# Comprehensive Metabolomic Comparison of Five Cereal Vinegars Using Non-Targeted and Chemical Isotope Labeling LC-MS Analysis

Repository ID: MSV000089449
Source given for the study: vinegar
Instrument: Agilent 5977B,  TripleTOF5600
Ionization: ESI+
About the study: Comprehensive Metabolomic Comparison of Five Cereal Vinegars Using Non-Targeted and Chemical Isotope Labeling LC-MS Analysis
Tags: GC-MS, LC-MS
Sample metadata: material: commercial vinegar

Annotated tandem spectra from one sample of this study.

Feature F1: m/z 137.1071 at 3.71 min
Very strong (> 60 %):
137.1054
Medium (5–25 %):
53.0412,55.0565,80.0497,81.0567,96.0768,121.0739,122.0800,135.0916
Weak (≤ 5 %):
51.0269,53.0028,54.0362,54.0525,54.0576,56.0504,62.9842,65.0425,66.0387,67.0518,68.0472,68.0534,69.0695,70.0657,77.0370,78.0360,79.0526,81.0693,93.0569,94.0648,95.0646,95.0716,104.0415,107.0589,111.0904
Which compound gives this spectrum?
Putatively 2,3,5,6-Tetramethylpyrazine (C8H12N2, [M+H]+): Cc1nc(C)c(C)nc1C. Class: Organoheterocyclic compounds > Diazines.
Peak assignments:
- m/z 94.0648 C6H8N+ (C2H5N lost)
- m/z 80.0497 C5H6N+ (C3H7N lost)
- m/z 70.0657 C4H8N+ (C4H5N lost)
- m/z 69.0695 C5H9+ (C3H4N2 lost)
- m/z 56.0504 C3H6N+ (C5H7N lost)

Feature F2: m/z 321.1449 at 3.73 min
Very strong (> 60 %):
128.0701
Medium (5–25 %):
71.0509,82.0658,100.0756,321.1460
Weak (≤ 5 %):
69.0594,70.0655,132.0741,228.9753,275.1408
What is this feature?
C16H21N2O5+; most likely C16H20N2O5 as [M+H]+. No structure assigned. Class: Carboxylic acids and derivatives. Confidence 0.98.
Chance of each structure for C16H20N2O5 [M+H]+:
- O=C(CN1CCCC1C(=O)O)NC(Cc1ccccc1)C(=O)O (in silico) (0.19)
- other (0.81)
Peak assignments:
- m/z 321.1460 C16H21N2O5+ precursor
- m/z 128.0701 C6H10NO2+
- m/z 100.0756 C5H10NO+
- m/z 82.0658 C5H8N+

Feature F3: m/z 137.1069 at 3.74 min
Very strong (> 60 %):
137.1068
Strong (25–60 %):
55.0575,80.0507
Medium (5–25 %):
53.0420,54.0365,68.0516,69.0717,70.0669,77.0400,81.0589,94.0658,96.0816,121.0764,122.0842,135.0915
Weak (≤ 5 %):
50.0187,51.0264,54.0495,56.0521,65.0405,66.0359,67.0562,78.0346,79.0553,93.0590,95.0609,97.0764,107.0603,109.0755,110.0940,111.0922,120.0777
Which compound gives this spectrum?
The ion is C8H13N2+. Confidence 1.00.
Peak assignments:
- m/z 137.1068 C8H13N2+ precursor
- m/z 122.0842 C7H10N2+•
- m/z 121.0764 C7H9N2+ (CH4 lost)
- m/z 109.0755 C6H9N2+ (C2H4 lost)
- m/z 107.0603 C6H7N2+ (C2H6 lost)
- m/z 97.0764 C5H9N2+ (C3H4 lost)
- m/z 96.0816 C6H10N+ (C2H3N lost)
- m/z 95.0609 C5H7N2+ (C3H6 lost)
- m/z 94.0658 C6H8N+ (C2H5N lost)
- m/z 80.0507 C5H6N+ (C3H7N lost)
- m/z 79.0553 C6H7+ (C2H6N2 lost)
- m/z 78.0346 C5H4N+ (C3H9N lost)

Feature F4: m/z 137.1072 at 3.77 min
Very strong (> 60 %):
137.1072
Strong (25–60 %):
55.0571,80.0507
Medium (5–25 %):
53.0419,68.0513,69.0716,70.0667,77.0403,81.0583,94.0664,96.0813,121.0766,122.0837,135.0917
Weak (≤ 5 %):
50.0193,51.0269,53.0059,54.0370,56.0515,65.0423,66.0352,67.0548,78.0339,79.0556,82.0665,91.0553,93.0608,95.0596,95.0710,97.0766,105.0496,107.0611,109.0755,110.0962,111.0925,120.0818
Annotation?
The ion is C8H13N2+. Confidence 1.00.
Peak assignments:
- m/z 137.1072 C8H13N2+ precursor
- m/z 122.0837 C7H10N2+•
- m/z 121.0766 C7H9N2+ (CH4 lost)
- m/z 111.0925 C6H11N2+ (C2H2 lost)
- m/z 109.0755 C6H9N2+ (C2H4 lost)
- m/z 107.0611 C6H7N2+ (C2H6 lost)
- m/z 97.0766 C5H9N2+ (C3H4 lost)
- m/z 96.0813 C6H10N+ (C2H3N lost)
- m/z 95.0596 C5H7N2+ (C3H6 lost)
- m/z 94.0664 C6H8N+ (C2H5N lost)
- m/z 80.0507 C5H6N+ (C3H7N lost)
- m/z 78.0339 C5H4N+ (C3H9N lost)
- m/z 67.0548 C5H7+ (C3H6N2 lost)

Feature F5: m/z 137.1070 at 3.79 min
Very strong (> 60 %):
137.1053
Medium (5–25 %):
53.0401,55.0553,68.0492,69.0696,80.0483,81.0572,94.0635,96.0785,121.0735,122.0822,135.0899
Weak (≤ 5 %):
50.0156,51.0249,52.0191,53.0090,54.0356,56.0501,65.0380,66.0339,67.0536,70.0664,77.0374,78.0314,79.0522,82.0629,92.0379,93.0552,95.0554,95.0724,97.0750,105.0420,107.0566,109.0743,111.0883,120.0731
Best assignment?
Level 2: 2,3,5,6-Tetramethylpyrazine | C8H12N2 | [M+H]+ | Cc1nc(C)c(C)nc1C. Compound class: Organoheterocyclic compounds / Diazines.
Peak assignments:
- m/z 97.0750 C5H9N2+ (C3H4 lost)
- m/z 70.0664 C4H8N+ (C4H5N lost)
- m/z 69.0696 C5H9+ (C3H4N2 lost)
- m/z 68.0492 C4H6N+ (C4H7N lost)
- m/z 67.0536 C5H7+ (C3H6N2 lost)
- m/z 56.0501 C3H6N+ (C5H7N lost)
- m/z 55.0553 C4H7+ (C4H6N2 lost)

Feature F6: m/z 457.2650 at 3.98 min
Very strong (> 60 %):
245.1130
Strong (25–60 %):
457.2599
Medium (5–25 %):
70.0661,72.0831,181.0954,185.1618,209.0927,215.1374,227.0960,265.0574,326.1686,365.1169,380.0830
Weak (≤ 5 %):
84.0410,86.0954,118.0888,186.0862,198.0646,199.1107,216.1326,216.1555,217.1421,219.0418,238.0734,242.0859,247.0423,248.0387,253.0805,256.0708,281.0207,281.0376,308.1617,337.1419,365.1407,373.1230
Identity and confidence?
C21H37N4O7+; most likely C21H36N4O7 as [M+H]+. No structure assigned. Confidence 0.95.
Peak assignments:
- m/z 245.1130 C10H17N2O5+
- m/z 209.0927 C10H13N2O3+
- m/z 86.0954 C5H12N+
- m/z 70.0661 C4H8N+

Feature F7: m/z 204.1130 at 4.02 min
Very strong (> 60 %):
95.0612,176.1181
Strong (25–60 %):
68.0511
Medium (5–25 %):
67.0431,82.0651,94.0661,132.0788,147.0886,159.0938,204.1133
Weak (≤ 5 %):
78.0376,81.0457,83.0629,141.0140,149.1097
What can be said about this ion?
C11H14N3O+; most likely C11H13N3O as [M+H]+. No structure assigned. Confidence 0.92.
Peak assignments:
- m/z 204.1133 C11H14N3O+ precursor
- m/z 176.1181 C10H14N3+ (CO lost)
- m/z 95.0612 C5H7N2+
- m/z 94.0661 C6H8N+
- m/z 82.0651 C5H8N+

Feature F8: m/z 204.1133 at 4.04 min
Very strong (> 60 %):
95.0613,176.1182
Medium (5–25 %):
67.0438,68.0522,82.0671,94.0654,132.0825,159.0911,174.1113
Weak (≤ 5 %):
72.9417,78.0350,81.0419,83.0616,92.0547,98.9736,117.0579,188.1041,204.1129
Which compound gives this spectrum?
C11H14N3O+; most likely C11H13N3O as [M+H]+. No structure assigned. Confidence 0.92.
Peak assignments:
- m/z 204.1129 C11H14N3O+ precursor
- m/z 176.1182 C10H14N3+ (CO lost)
- m/z 159.0911 C10H11N2+ (CH3NO lost)
- m/z 95.0613 C5H7N2+
- m/z 94.0654 C6H8N+
- m/z 78.0350 C5H4N+

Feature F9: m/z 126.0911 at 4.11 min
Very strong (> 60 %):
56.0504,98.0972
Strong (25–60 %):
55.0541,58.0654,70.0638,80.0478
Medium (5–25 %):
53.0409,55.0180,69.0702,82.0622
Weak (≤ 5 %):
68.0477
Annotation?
The ion is C7H12NO+. Confidence 1.00.
Peak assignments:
- m/z 98.0972 C6H12N+ (CO lost)
- m/z 69.0702 C5H9+ (C2H3NO lost)
- m/z 58.0654 C3H8N+ (C4H4O lost)
- m/z 56.0504 C3H6N+ (C4H6O lost)
- m/z 55.0541 C4H7+ (C3H5NO lost)
- m/z 55.0180 C3H3O+ (C4H9N lost)

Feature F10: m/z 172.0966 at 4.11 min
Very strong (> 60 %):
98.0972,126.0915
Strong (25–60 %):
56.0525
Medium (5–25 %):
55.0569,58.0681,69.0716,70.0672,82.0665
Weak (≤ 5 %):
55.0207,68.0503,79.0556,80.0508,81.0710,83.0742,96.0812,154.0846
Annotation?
C8H14NO3+; most likely C8H13NO3 as [M+H]+. No structure assigned. Confidence 0.92.
Peak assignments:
- m/z 126.0915 C7H12NO+ (CH2O2 lost)
- m/z 98.0972 C6H12N+ (C2H2O3 lost)

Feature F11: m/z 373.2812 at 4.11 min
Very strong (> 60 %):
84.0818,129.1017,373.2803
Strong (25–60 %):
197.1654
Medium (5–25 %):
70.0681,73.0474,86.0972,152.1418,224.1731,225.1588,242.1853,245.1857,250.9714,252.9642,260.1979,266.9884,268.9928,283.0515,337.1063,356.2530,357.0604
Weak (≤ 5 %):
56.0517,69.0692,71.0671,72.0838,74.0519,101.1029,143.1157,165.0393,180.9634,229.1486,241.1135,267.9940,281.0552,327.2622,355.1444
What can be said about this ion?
C18H37N4O4+; most likely C18H36N4O4 as [M+H]+. No structure assigned. Confidence 0.97.
Peak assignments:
- m/z 373.2803 C18H37N4O4+ precursor
- m/z 356.2530 C18H34N3O4+ (NH3 lost)
- m/z 260.1979 C12H26N3O3+
- m/z 245.1857 C12H25N2O3+
- m/z 242.1853 C12H24N3O2+
- m/z 225.1588 C12H21N2O2+
- m/z 197.1654 C11H21N2O+
- m/z 129.1017 C6H13N2O+
- m/z 86.0972 C5H12N+
- m/z 84.0818 C5H10N+

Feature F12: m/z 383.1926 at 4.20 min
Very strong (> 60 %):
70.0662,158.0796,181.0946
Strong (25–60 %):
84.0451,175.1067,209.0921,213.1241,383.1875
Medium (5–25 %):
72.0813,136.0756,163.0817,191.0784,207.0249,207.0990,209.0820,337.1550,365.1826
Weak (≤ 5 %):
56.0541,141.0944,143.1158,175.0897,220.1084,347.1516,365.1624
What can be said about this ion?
C17H27N4O6+; most likely C17H26N4O6 as [M+H]+. No structure assigned. Confidence 0.74.
Peak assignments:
- m/z 365.1826 C17H25N4O5+ (H2O lost)
- m/z 220.1084 C11H14N3O2+
- m/z 213.1241 C10H17N2O3+
- m/z 209.0921 C10H13N2O3+
- m/z 207.0990 C7H15N2O5+
- m/z 191.0784 C5H11N4O4+
- m/z 175.1067 C7H15N2O3+
- m/z 163.0817 C4H11N4O3+
- m/z 136.0756 C8H10NO+
- m/z 84.0451 C4H6NO+
- m/z 72.0813 C4H10N+
- m/z 70.0662 C4H8N+

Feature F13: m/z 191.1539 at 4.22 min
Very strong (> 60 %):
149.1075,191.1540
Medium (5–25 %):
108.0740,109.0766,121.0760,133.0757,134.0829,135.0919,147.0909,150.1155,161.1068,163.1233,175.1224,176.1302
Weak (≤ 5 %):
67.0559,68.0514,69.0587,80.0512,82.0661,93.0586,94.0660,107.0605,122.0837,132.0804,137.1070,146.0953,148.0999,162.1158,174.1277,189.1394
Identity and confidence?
The ion is C12H19N2+. Confidence 0.99.
Peak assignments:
- m/z 191.1540 C12H19N2+ precursor
- m/z 175.1224 C11H15N2+ (CH4 lost)
- m/z 163.1233 C10H15N2+ (C2H4 lost)
- m/z 161.1068 C10H13N2+ (C2H6 lost)
- m/z 150.1155 C9H14N2+•
- m/z 149.1075 C9H13N2+ (C3H6 lost)
- m/z 147.0909 C9H11N2+ (C3H8 lost)
- m/z 137.1070 C8H13N2+ (C4H6 lost)
- m/z 135.0919 C8H11N2+ (C4H8 lost)
- m/z 133.0757 C8H9N2+ (C4H10 lost)
- m/z 121.0760 C7H9N2+ (C5H10 lost)
- m/z 109.0766 C6H9N2+ (C6H10 lost)

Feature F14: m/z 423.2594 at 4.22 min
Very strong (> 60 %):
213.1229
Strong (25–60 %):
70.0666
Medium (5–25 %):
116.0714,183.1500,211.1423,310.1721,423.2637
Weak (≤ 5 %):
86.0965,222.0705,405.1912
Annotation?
C21H35N4O5+; most likely C21H34N4O5 as [M+H]+. No structure assigned. Class: Polypeptides. Confidence 0.95.
Chance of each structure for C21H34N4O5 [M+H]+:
- CC(C)CC(NC(=O)C1CCCN1)C(=O)N1CCCC1C(=O)N1CCCC1C(=O)O (in silico) (0.07)
- CCC(C)C(NC(=O)C1CCCN1)C(=O)N1CCCC1C(=O)N1CCCC1C(=O)O (in silico) (0.06)
- other (0.87)
Peak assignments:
- m/z 423.2637 C21H35N4O5+ precursor
- m/z 213.1229 C10H17N2O3+
- m/z 183.1500 C10H19N2O+
- m/z 116.0714 C5H10NO2+

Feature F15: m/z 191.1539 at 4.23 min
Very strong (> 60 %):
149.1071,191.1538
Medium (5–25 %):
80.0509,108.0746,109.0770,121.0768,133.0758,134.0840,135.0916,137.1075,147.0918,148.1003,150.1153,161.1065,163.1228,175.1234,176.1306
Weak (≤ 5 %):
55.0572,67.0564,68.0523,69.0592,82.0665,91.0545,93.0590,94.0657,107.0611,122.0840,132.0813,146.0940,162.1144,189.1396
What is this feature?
The ion is C12H19N2+. Confidence 0.99.
Peak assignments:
- m/z 191.1538 C12H19N2+ precursor
- m/z 175.1234 C11H15N2+ (CH4 lost)
- m/z 163.1228 C10H15N2+ (C2H4 lost)
- m/z 161.1065 C10H13N2+ (C2H6 lost)
- m/z 150.1153 C9H14N2+•
- m/z 149.1071 C9H13N2+ (C3H6 lost)
- m/z 147.0918 C9H11N2+ (C3H8 lost)
- m/z 137.1075 C8H13N2+ (C4H6 lost)
- m/z 135.0916 C8H11N2+ (C4H8 lost)
- m/z 133.0758 C8H9N2+ (C4H10 lost)
- m/z 121.0768 C7H9N2+ (C5H10 lost)
- m/z 109.0770 C6H9N2+ (C6H10 lost)
- m/z 107.0611 C6H7N2+ (C6H12 lost)

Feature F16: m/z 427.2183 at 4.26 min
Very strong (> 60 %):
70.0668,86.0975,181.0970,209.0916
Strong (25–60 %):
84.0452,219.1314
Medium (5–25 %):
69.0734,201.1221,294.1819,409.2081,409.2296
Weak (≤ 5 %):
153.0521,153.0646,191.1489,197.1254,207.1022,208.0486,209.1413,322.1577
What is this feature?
C19H31N4O7+; most likely C19H30N4O7 as [M+H]+. No structure assigned. Confidence 0.99.
Peak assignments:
- m/z 409.2081 C19H29N4O6+ (H2O lost)
- m/z 294.1819 C15H24N3O3+
- m/z 209.0916 C10H13N2O3+
- m/z 181.0970 C9H13N2O2+
- m/z 86.0975 C5H12N+
- m/z 84.0452 C4H6NO+

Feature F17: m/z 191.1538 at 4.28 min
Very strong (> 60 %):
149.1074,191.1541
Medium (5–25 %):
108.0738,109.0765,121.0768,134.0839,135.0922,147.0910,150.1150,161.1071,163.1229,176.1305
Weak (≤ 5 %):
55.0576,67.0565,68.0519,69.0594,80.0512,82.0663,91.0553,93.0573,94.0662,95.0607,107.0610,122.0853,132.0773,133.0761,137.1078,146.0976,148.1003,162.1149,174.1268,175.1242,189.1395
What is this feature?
The ion is C12H19N2+. Confidence 0.99.
Peak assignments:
- m/z 191.1541 C12H19N2+ precursor
- m/z 175.1242 C11H15N2+ (CH4 lost)
- m/z 163.1229 C10H15N2+ (C2H4 lost)
- m/z 161.1071 C10H13N2+ (C2H6 lost)
- m/z 150.1150 C9H14N2+•
- m/z 149.1074 C9H13N2+ (C3H6 lost)
- m/z 147.0910 C9H11N2+ (C3H8 lost)
- m/z 137.1078 C8H13N2+ (C4H6 lost)
- m/z 135.0922 C8H11N2+ (C4H8 lost)
- m/z 133.0761 C8H9N2+ (C4H10 lost)
- m/z 121.0768 C7H9N2+ (C5H10 lost)
- m/z 109.0765 C6H9N2+ (C6H10 lost)
- m/z 107.0610 C6H7N2+ (C6H12 lost)

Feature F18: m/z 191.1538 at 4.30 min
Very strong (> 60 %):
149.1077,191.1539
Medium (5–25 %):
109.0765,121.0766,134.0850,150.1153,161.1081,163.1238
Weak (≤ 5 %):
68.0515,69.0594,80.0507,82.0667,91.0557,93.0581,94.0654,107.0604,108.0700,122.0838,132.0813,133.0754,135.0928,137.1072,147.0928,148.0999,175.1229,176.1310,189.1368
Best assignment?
The ion is C12H19N2+. Confidence 0.99.
Peak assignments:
- m/z 191.1539 C12H19N2+ precursor
- m/z 175.1229 C11H15N2+ (CH4 lost)
- m/z 163.1238 C10H15N2+ (C2H4 lost)
- m/z 161.1081 C10H13N2+ (C2H6 lost)
- m/z 150.1153 C9H14N2+•
- m/z 149.1077 C9H13N2+ (C3H6 lost)
- m/z 147.0928 C9H11N2+ (C3H8 lost)
- m/z 137.1072 C8H13N2+ (C4H6 lost)
- m/z 135.0928 C8H11N2+ (C4H8 lost)
- m/z 133.0754 C8H9N2+ (C4H10 lost)
- m/z 121.0766 C7H9N2+ (C5H10 lost)
- m/z 109.0765 C6H9N2+ (C6H10 lost)
- m/z 107.0604 C6H7N2+ (C6H12 lost)
